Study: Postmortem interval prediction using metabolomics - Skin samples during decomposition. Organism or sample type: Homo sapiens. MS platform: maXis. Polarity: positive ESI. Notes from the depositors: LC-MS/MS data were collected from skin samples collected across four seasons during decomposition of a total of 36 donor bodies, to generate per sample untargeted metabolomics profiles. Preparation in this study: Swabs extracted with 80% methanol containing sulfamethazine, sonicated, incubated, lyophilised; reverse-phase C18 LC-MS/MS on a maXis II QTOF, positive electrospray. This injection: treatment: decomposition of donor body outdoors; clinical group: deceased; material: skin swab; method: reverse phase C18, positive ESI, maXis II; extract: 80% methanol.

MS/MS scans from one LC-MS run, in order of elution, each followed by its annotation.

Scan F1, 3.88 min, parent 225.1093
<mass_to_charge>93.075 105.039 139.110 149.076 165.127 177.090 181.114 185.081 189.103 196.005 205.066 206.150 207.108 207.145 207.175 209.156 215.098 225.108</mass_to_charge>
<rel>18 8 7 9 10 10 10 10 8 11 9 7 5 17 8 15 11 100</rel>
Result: Unknown.

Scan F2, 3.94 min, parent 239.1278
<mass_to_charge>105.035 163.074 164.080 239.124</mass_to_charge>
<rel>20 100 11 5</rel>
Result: Ion C13H19O4+, likely [M+H]+ of C13H18O4; structure open. Likely class: Benzene and substituted derivatives.
Possible structures for C13H18O4 [M+H]+ (probability): 30% 1-(2-hydroxypropoxy)propan-2-yl benzoate, CC(O)COCC(C)OC(=O)c1ccccc1 | 12% 3-(3-hydroxypropoxy)propyl benzoate, O=C(OCCCOCCCO)c1ccccc1 | 6% 2-(2-hydroxypropoxy)propyl benzoate, CC(O)COC(C)COC(=O)c1ccccc1 | 6% 1-(1-hydroxypropan-2-yloxy)propan-2-yl benzoate, CC(CO)OCC(C)OC(=O)c1ccccc1 | 3% 2-(1-hydroxypropan-2-yloxy)propyl benzoate, CC(CO)OC(C)COC(=O)c1ccccc1 | 43% something else
Peak assignments: m/z 163.074 C10H11O2+ (C3H8O2 lost) | m/z 105.035 C7H5O+

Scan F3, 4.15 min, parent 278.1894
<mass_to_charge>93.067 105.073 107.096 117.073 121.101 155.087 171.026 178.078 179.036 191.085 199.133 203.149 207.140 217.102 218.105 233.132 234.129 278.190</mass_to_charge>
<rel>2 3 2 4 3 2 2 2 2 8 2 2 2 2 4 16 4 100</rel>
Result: Composition C20H24N+; not identified further.
Peak assignments: m/z 278.190 C20H24N+ (precursor) | m/z 234.129 C17H16N+ (C3H8 lost) | m/z 233.132 C18H17+ (C2H7N lost) | m/z 191.085 C15H11+ (C5H13N lost) | m/z 155.087 C12H11+ | m/z 121.101 C9H13+

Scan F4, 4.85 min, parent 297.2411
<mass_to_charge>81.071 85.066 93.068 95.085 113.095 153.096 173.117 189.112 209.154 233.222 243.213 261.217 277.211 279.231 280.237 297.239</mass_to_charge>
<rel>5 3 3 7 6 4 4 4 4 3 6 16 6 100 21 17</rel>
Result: Composition C18H33O3+; not identified further.
Peak assignments: m/z 279.231 C18H31O2+ (H2O lost) | m/z 243.213 C18H27+ (3 H2O lost) | m/z 113.095 C7H13O+ | m/z 95.085 C7H11+ | m/z 81.071 C6H9+

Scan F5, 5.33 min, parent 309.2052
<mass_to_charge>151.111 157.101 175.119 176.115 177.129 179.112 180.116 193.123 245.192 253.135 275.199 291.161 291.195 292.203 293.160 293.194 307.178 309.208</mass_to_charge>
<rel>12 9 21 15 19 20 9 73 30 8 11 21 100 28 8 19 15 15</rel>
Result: Composition C18H29O4+; not identified further.
Peak assignments: m/z 309.208 C18H29O4+ (precursor) | m/z 291.195 C18H27O3+ (H2O lost) | m/z 245.192 C17H25O+ (CH2O2 + H2O lost) | m/z 193.123 C12H17O2+ | m/z 177.129 C12H17O+ | m/z 157.101 C12H13+ | m/z 151.111 C10H15O+

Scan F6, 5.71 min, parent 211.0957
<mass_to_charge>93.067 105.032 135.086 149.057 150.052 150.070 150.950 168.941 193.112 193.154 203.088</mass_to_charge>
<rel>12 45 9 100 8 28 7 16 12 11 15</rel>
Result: Unassigned.

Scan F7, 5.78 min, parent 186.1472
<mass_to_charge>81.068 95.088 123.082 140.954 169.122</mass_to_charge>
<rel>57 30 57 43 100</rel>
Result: Composition C10H20NO2+; not identified further.
Peak assignments: m/z 169.122 C10H17O2+ (NH3 lost) | m/z 123.082 C8H11O+ (C2H9NO lost)

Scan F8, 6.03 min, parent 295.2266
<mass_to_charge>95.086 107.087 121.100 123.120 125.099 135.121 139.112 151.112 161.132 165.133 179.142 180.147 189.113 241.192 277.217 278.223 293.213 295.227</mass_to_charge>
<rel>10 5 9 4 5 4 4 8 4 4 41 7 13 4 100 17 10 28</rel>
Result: Ion C18H31O3+, likely [M+H]+ of C18H30O3; structure open. Likely class: Fatty Acyls.
Peak assignments: m/z 295.227 C18H31O3+ (precursor) | m/z 277.217 C18H29O2+ (H2O lost) | m/z 179.142 C12H19O+ | m/z 151.112 C10H15O+ | m/z 139.112 C9H15O+ | m/z 121.100 C9H13+ | m/z 107.087 C8H11+ | m/z 95.086 C7H11+

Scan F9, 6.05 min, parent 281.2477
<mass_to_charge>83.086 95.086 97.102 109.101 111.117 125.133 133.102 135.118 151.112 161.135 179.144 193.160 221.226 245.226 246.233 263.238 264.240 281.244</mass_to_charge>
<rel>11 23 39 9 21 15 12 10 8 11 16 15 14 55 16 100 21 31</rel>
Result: Ion C18H33O2+, likely [M+H]+ of C18H32O2; structure open.
Peak assignments: m/z 263.238 C18H31O+ (H2O lost) | m/z 245.226 C18H29+ (2 H2O lost) | m/z 221.226 C16H29+ (C2H4O2 lost) | m/z 193.160 C13H21O+ (C5H12O lost) | m/z 179.144 C12H19O+ | m/z 151.112 C10H15O+ | m/z 135.118 C10H15+ | m/z 133.102 C10H13+ | m/z 125.133 C9H17+ | m/z 111.117 C8H15+ | m/z 109.101 C8H13+ | m/z 97.102 C7H13+ | m/z 95.086 C7H11+ | m/z 83.086 C6H11+

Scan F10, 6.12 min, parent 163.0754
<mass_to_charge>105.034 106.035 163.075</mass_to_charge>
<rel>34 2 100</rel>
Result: Composition C10H11O2+; not identified further. Possibly formed in the source.
Peak assignments: m/z 163.075 C10H11O2+ (precursor) | m/z 105.034 C7H5O+ (C3H6O lost)

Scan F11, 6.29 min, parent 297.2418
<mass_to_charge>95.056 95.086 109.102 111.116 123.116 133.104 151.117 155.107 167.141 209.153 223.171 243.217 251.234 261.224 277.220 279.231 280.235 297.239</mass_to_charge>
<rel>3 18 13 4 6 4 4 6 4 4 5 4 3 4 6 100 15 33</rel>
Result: Composition C18H33O3+; not identified further.
Peak assignments: m/z 297.239 C18H33O3+ (precursor) | m/z 279.231 C18H31O2+ (H2O lost) | m/z 223.171 C14H23O2+ (C4H10O lost) | m/z 155.107 C9H15O2+ | m/z 123.116 C9H15+ | m/z 109.102 C8H13+ | m/z 95.086 C7H11+

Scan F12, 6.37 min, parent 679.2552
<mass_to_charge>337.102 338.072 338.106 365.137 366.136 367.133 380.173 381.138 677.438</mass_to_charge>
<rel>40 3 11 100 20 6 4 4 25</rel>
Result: Not annotated.

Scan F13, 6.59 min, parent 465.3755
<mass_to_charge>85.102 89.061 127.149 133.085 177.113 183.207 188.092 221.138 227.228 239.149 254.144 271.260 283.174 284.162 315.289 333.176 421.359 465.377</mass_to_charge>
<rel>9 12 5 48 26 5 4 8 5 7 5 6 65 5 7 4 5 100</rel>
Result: Ion C25H53O7+, likely [M+H]+ of C25H52O7; structure open.
Possible structures for C25H52O7 [M+H]+ (probability): 34% CCCCCCCCCCCCCOCCOCCOCCOCCOCCOCCO | 13% CC(C)CCCCCCCCCCOCCOCCOCCOCCOCCOCCO | 53% something else
Peak assignments: m/z 465.377 C25H53O7+ (precursor) | m/z 315.289 C19H39O3+ | m/z 283.174 C12H27O7+ | m/z 239.149 C10H23O6+ | m/z 127.149 C9H19+ | m/z 85.102 C6H13+

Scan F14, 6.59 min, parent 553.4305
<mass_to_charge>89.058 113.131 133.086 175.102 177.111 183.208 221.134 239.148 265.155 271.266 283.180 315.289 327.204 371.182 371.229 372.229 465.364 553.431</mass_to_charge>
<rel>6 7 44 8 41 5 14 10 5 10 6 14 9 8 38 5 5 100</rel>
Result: Ion C29H61O9+, likely [M+H]+ of C29H60O9; structure open.
Possible structures for C29H60O9 [M+H]+ (probability): 36% CCCCCCCCCCCCCOCCOCCOCCOCCOCCOCCOCCOCCO | 5% CC(C)CCCCCCCCCCOCCOCCOCCOCCOCCOCCOCCOCCO | 59% something else
Peak assignments: m/z 553.431 C29H61O9+ (precursor) | m/z 371.229 C16H35O9+ | m/z 327.204 C14H31O8+ | m/z 315.289 C19H39O3+ | m/z 271.266 C17H35O2+ | m/z 239.148 C10H23O6+ | m/z 221.134 C17H17+ | m/z 177.111 C8H17O4+ | m/z 133.086 C6H13O3+ | m/z 89.058 C4H9O2+

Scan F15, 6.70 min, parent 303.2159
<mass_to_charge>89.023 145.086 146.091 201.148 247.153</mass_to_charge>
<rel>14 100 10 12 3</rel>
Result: Ion C16H31O5+, likely [M+H]+ of C16H30O5; structure open. Likely class: Fatty Acyls.
Possible structures for C16H30O5 [M+H]+ (probability): 50% dibutyl 2-butoxybutanedioate, CCCCOC(=O)CC(OCCCC)C(=O)OCCCC | 15% bis(2-methylpropyl) 2-(2-methylpropoxy)butanedioate, CC(C)COC(=O)CC(OCC(C)C)C(=O)OCC(C)C | 35% something else
Peak assignments: m/z 201.148 C11H21O3+ | m/z 145.086 C7H13O3+ | m/z 89.023 C3H5O3+

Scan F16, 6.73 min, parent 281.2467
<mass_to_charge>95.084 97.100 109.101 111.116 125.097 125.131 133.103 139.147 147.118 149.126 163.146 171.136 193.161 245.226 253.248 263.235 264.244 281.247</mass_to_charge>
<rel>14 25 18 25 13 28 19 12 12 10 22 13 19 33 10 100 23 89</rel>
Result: Composition C18H33O2+; not identified further.
Peak assignments: m/z 281.247 C18H33O2+ (precursor) | m/z 263.235 C18H31O+ (H2O lost) | m/z 245.226 C18H29+ (2 H2O lost) | m/z 193.161 C13H21O+ (C5H12O lost) | m/z 147.118 C11H15+ | m/z 139.147 C10H19+ | m/z 133.103 C10H13+ | m/z 125.131 C9H17+ | m/z 125.097 C8H13O+ | m/z 111.116 C8H15+ | m/z 109.101 C8H13+ | m/z 97.100 C7H13+

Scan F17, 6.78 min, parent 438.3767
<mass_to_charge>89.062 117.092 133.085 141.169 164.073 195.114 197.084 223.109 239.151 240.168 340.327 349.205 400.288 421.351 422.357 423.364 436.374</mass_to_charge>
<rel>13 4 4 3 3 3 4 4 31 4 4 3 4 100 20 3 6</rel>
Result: Ion C23H52NO6+, likely [M+NH4]+ of C23H48O6; structure open. Likely class: Organooxygen compounds.
Possible structures for C23H48O6 [M+NH4]+ (probability): 37% 2-[2-[2-[2-(2-tridecoxyethoxy)ethoxy]ethoxy]ethoxy]ethanol, CCCCCCCCCCCCCOCCOCCOCCOCCOCCO | 3% CCCCCCCCCCC(C)COCCOCCOCCOCCOCCO (in silico) | 60% something else
Peak assignments: m/z 421.351 C23H49O6+ (NH3 lost)

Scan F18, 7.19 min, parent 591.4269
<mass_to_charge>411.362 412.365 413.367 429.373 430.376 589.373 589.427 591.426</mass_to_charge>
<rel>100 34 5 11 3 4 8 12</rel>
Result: Ion C35H59O7+, likely [M+H]+ of C35H58O7; structure open.
Possible structures for C35H58O7 [M+H]+ (probability): 47% CCC(CCC(C)C1CCC2C3C(=O)C=C4CC(OC5OC(CO)C(O)C(O)C5O)CCC4(C)C3CCC12C)C(C)C | 53% something else
Peak assignments: m/z 591.426 C35H59O7+ (precursor) | m/z 429.373 C29H49O2+ | m/z 411.362 C29H47O+

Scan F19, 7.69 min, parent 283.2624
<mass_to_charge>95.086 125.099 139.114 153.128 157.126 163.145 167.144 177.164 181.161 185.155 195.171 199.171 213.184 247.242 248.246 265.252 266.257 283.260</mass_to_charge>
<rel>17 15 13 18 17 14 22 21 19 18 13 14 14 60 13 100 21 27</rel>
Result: Composition C18H35O2+; not identified further.
Peak assignments: m/z 265.252 C18H33O+ (H2O lost) | m/z 247.242 C18H31+ (2 H2O lost) | m/z 213.184 C13H25O2+ (C5H10 lost) | m/z 199.171 C12H23O2+ (C6H12 lost) | m/z 185.155 C11H21O2+ (C7H14 lost) | m/z 181.161 C12H21O+ | m/z 167.144 C11H19O+ | m/z 153.128 C10H17O+ | m/z 95.086 C7H11+
